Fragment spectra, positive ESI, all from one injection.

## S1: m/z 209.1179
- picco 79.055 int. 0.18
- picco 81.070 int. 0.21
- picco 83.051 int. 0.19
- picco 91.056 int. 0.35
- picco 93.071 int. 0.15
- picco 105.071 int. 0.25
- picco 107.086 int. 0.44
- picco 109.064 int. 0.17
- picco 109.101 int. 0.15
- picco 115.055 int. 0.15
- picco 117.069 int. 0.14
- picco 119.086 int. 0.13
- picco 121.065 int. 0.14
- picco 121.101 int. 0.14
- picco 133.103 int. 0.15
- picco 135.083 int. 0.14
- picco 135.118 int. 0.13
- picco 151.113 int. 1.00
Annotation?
Ion formula C12H17O3+; adduct and structure open. Estimated probability 0.99. It comes off at 252 s.
Assigned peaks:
- m/z 79.055 C6H7+
- m/z 81.070 C6H9+
- m/z 93.071 C7H9+
- m/z 105.071 C8H9+
- m/z 107.086 C8H11+
- m/z 109.101 C8H13+
- m/z 115.055 C9H7+ (C3H10O3 lost)
- m/z 119.086 C9H11+ (C3H6O3 lost)
- m/z 121.065 C8H9O+ (C4H8O2 lost)
- m/z 121.101 C9H13+ (C3H4O3 lost)
- m/z 135.118 C10H15+ (C2H2O3 lost)
- m/z 151.113 C10H15O+ (C2H2O2 lost)

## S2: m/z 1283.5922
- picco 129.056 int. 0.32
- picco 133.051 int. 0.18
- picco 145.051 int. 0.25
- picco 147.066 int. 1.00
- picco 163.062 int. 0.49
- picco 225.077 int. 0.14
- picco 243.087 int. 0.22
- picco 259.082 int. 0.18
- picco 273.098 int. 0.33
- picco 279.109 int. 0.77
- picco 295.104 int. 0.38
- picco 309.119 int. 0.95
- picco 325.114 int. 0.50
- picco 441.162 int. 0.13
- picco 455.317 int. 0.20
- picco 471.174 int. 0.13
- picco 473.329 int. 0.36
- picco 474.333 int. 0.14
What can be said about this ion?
Level 3: related to the [M+H]+ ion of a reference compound, CC1OC(OC2C(CO)OC(OCC3OC(OC(=O)C45CCC6(C)C(=CCC7C8(C)CC(O)C(O)C(C)(C(=O)O)C8CCC76C)C4CC(C)(C)CC5O)C(OC4OC(CO)C(O)C(O)C4O)C(O)C3O)C(O)C2O)C(O)C(O)C1O, with +C5H8O4 (+132.0423 Da). That gives C59H94O30 ([M+H]+). Treat the relationship as a lead only. It comes off at 250 s.
Assigned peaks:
- m/z 129.056 C6H9O3+
- m/z 145.051 C6H9O4+
- m/z 147.066 C6H11O4+
- m/z 163.062 C6H11O5+
- m/z 243.087 C11H15O6+
- m/z 259.082 C11H15O7+
- m/z 273.098 C12H17O7+
- m/z 279.109 C11H19O8+
- m/z 295.104 C11H19O9+
- m/z 309.119 C12H21O9+
- m/z 325.114 C12H21O10+
- m/z 441.162 C17H29O13+
- m/z 455.317 C29H43O4+
- m/z 473.329 C29H45O5+

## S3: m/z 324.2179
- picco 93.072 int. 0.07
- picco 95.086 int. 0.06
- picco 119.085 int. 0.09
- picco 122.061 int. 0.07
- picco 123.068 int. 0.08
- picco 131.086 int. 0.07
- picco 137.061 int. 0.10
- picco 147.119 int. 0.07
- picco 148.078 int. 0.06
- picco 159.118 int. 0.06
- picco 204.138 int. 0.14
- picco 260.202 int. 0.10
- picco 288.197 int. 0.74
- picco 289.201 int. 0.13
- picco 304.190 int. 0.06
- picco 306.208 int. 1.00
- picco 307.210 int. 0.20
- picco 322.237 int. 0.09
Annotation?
Likely formula C18H29NO4 ([M+H]+, ion C18H30NO4+). Estimated probability 0.91. It comes off at 239 s.
Assigned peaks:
- m/z 95.086 C7H11+
- m/z 119.085 C9H11+
- m/z 122.061 C7H8NO+
- m/z 131.086 C10H11+
- m/z 137.061 C8H9O2+
- m/z 159.118 C12H15+
- m/z 204.138 C13H18NO+
- m/z 260.202 C17H26NO+ (CH2O2 + H2O lost)
- m/z 288.197 C18H26NO2+ (2 H2O lost)
- m/z 306.208 C18H28NO3+ (H2O lost)
Candidates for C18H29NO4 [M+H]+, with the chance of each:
- CCCCCC(O)C=Cc1ocnc1CCCCCCC(=O)O 0.18
- Cc1nc(CCCCCCC(O)CCCCC(=O)O)ccc1O (in silico) 0.04
- other 0.78

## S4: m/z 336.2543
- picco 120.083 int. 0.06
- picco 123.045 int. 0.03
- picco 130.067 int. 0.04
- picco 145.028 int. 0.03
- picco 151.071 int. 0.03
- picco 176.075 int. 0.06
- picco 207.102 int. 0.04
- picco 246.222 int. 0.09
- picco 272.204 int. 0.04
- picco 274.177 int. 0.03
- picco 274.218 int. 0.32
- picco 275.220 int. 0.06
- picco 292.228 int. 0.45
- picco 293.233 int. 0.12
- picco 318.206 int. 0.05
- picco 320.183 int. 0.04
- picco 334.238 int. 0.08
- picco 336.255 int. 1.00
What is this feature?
Ion formula C20H34NO3+; adduct and structure open. Estimated probability 0.94. It comes off at 250 s.
Assigned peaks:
- m/z 123.045 C7H7O2+
- m/z 130.067 C9H8N+
- m/z 145.028 C9H5O2+
- m/z 207.102 C12H15O3+
- m/z 246.222 C17H28N+ (C3H6O3 lost)
- m/z 272.204 C18H26NO+ (C2H8O2 lost)
- m/z 274.218 C18H28NO+ (C2H6O2 lost)
- m/z 292.228 C18H30NO2+ (C2H4O lost)
- m/z 336.255 C20H34NO3+ precursor

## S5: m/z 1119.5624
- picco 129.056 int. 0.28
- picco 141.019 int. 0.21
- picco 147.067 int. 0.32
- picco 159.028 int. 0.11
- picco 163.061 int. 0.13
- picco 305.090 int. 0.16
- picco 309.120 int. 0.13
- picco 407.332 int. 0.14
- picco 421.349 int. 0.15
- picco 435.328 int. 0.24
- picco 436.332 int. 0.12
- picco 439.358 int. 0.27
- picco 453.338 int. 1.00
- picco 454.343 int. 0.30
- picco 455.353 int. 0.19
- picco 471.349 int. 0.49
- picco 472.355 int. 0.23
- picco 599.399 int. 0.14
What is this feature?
Likely formula C54H86O24 ([M+H]+, ion C54H87O24+). Likely class: Prenol lipids. Estimated probability 0.94. It comes off at 252 s.
Assigned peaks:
- m/z 129.056 C6H9O3+
- m/z 141.019 C6H5O4+
- m/z 147.067 C6H11O4+
- m/z 163.061 C6H11O5+
- m/z 305.090 C12H17O9+
- m/z 309.120 C12H21O9+
- m/z 407.332 C29H43O+
- m/z 421.349 C30H45O+
- m/z 435.328 C30H43O2+
- m/z 439.358 C30H47O2+
- m/z 453.338 C30H45O3+
- m/z 455.353 C30H47O3+
- m/z 471.349 C30H47O4+

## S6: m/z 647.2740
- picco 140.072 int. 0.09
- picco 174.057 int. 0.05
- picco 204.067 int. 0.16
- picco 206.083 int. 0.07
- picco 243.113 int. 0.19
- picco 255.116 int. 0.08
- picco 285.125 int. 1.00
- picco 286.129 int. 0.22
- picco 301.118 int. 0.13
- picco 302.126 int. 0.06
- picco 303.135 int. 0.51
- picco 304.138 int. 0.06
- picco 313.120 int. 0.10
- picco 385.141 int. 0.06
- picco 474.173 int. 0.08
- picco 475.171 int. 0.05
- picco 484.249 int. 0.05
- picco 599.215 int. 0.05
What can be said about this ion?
No annotation. It comes off at 250 s.

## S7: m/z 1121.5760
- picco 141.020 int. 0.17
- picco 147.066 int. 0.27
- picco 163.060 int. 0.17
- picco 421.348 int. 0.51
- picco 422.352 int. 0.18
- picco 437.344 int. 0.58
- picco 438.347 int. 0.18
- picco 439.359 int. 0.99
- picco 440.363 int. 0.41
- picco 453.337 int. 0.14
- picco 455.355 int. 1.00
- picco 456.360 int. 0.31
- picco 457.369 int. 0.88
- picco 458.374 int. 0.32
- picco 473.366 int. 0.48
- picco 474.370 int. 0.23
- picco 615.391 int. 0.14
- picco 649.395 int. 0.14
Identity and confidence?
Likely formula C54H88O24 ([M+H]+, ion C54H89O24+). Estimated probability 0.95. It comes off at 244 s.
Assigned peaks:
- m/z 147.066 C6H11O4+
- m/z 163.060 C6H11O5+
- m/z 421.348 C30H45O+
- m/z 437.344 C30H45O2+
- m/z 439.359 C30H47O2+
- m/z 453.337 C30H45O3+
- m/z 455.355 C30H47O3+
- m/z 457.369 C30H49O3+
- m/z 473.366 C30H49O4+
- m/z 649.395 C36H57O10+

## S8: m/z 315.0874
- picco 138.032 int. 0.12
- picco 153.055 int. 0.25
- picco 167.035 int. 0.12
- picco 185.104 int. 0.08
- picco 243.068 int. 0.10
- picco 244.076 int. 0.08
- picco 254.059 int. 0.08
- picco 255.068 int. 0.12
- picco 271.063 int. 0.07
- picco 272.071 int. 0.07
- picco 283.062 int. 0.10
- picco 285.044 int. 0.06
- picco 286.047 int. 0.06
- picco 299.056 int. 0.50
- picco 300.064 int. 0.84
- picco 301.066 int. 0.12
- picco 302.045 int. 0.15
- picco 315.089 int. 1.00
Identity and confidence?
Likely formula C17H14O6 ([M+H]+, ion C17H15O6+). Likely class: Isoflavonoids. Estimated probability 0.98. It comes off at 254 s.
Assigned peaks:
- m/z 138.032 C7H6O3+•
- m/z 153.055 C8H9O3+
- m/z 167.035 C8H7O4+
- m/z 243.068 C14H11O4+ (C3H4O2 lost)
- m/z 255.068 C15H11O4+ (C2H4O2 lost)
- m/z 271.063 C15H11O5+ (C2H4O lost)
- m/z 283.062 C16H11O5+ (CH4O lost)
- m/z 299.056 C16H11O6+ (CH4 lost)
- m/z 300.064 C16H12O6+•
- m/z 315.089 C17H15O6+ precursor

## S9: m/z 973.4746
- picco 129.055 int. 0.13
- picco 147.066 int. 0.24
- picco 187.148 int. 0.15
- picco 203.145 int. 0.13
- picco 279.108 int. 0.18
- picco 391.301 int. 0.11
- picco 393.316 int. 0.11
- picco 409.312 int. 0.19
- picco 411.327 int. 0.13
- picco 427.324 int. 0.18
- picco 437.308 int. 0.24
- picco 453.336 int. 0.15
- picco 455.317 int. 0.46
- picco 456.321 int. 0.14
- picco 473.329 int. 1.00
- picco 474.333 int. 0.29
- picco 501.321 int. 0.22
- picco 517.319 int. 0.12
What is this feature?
Likely formula C47H72O21 ([M+H]+, ion C47H73O21+). Estimated probability 0.93. It comes off at 255 s.
Assigned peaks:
- m/z 129.055 C6H9O3+
- m/z 147.066 C6H11O4+
- m/z 187.148 C14H19+
- m/z 203.145 C14H19O+
- m/z 279.108 C11H19O8+
- m/z 391.301 C28H39O+
- m/z 393.316 C28H41O+
- m/z 409.312 C28H41O2+
- m/z 411.327 C28H43O2+
- m/z 427.324 C28H43O3+
- m/z 437.308 C29H41O3+
- m/z 453.336 C30H45O3+
- m/z 455.317 C29H43O4+
- m/z 473.329 C29H45O5+
- m/z 501.321 C30H45O6+
- m/z 517.319 C30H45O7+

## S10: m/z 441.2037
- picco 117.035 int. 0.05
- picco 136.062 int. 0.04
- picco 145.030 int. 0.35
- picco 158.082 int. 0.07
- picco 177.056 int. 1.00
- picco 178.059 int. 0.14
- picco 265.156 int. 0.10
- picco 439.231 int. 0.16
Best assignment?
[M+H]+ of C24H28N2O6. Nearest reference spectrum Diferuloyl putrescine, COc1cc(C=CC(=O)NCCCCNC(=O)C=Cc2ccc(O)c(OC)c2)ccc1O; the fit is partial, so an isomer is as likely. Class: Phenols. It comes off at 248 s.
Assigned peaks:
- m/z 117.035 C8H5O+
- m/z 145.030 C9H5O2+
- m/z 177.056 C10H9O3+
- m/z 265.156 C14H21N2O3+

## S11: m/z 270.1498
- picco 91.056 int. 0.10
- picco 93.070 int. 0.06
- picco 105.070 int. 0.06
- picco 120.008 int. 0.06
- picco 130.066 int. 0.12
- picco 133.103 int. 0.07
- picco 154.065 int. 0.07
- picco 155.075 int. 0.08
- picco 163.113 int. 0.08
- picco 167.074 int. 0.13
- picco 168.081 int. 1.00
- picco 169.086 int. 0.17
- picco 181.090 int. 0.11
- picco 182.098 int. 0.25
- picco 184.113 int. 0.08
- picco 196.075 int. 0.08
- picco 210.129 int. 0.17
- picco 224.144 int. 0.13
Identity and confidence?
Ion formula C17H20NO2+; adduct and structure open. Estimated probability 0.99. It comes off at 239 s.
Assigned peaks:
- m/z 93.070 C7H9+
- m/z 105.070 C8H9+
- m/z 130.066 C9H8N+
- m/z 133.103 C10H13+
- m/z 163.113 C11H15O+
- m/z 167.074 C12H9N+•
- m/z 168.081 C12H10N+
- m/z 181.090 C13H11N+•
- m/z 182.098 C13H12N+ (C4H8O2 lost)
- m/z 184.113 C13H14N+ (C4H6O2 lost)
- m/z 196.075 C13H10NO+ (C4H10O lost)
- m/z 210.129 C15H16N+ (C2H4O2 lost)
- m/z 224.144 C16H18N+ (CH2O2 lost)

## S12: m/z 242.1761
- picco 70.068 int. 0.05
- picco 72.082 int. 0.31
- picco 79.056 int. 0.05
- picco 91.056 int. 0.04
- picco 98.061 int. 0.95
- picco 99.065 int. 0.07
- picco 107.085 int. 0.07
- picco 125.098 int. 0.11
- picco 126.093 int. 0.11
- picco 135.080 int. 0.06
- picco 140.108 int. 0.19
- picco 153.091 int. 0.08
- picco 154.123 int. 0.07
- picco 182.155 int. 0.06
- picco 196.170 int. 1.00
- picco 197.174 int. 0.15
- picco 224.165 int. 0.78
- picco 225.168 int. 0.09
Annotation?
Likely formula C13H23NO3 ([M+H]+, ion C13H24NO3+). Estimated probability 0.91. It comes off at 247 s.
Assigned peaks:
- m/z 72.082 C4H10N+
- m/z 98.061 C5H8NO+
- m/z 107.085 C8H11+
- m/z 140.108 C8H14NO+
- m/z 153.091 C9H13O2+ (C4H11NO lost)
- m/z 154.123 C9H16NO+ (C4H8O2 lost)
- m/z 182.155 C11H20NO+ (C2H4O2 lost)
- m/z 196.170 C12H22NO+ (CH2O2 lost)
- m/z 224.165 C13H22NO2+ (H2O lost)
Candidates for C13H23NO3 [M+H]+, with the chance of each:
- O=C(O)CCCCCCCC(=O)N1CCCC1 (in silico) 0.20
- other 0.80

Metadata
Study organism: Rhinoceros
Mass spectrometer: maXis
Study design: Serum metabolomes of three rhinoceros species (black, greater one-horned, southern white) were profiled by untargeted LC-MS/MS. Serum was analysed undigested and after in vitro digestion, with blanks, pools and standards as controls.
Preparation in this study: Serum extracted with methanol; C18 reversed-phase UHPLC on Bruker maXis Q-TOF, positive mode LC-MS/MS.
Title: SD Zoo - Rhino serum - 2020
